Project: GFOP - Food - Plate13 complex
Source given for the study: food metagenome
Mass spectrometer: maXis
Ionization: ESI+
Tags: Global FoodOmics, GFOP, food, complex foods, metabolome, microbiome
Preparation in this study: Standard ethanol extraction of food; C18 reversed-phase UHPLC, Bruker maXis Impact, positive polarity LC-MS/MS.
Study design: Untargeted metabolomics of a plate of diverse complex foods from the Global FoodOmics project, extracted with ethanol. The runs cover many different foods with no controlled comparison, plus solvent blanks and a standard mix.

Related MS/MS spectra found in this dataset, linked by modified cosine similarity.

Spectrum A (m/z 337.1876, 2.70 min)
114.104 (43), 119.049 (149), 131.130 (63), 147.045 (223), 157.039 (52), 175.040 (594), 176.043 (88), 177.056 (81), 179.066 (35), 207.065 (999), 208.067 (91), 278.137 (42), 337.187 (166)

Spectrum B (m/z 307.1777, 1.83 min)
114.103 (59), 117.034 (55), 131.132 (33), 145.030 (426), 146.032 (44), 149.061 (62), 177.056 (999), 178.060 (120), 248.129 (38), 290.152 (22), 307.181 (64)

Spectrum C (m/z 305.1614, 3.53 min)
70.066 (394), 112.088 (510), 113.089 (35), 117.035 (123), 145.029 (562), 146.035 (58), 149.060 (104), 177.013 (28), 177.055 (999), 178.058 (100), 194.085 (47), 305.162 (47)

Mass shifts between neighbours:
A vs B: delta m/z 30.010, +CH2O
B vs C: delta m/z 2.016, +H2

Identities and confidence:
B: Level 2: Feruloyl agmatine | C15H22N4O3 | [M+H]+ | COc1cc(C=CC(=O)NCCCCN=C(N)N)ccc1O Isomers are not excluded. Class: Phenylpropanoids and polyketides / Cinnamic acids and derivatives.
A: Sinapoylagmatine, COc1cc(C=CC(=O)NCCCCN=C(N)N)cc(OC)c1O or a close isomer (C16H24N4O4, [M+H]+). Class: Cinnamic acids and derivatives.
C: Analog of Feruloyl agmatine (COc1cc(C=CC(=O)NCCCCN=C(N)N)ccc1O); mass difference -2.0157, -H2. Likely C15H20N4O3, observed as [M+H]+. The scaffold is a hypothesis.
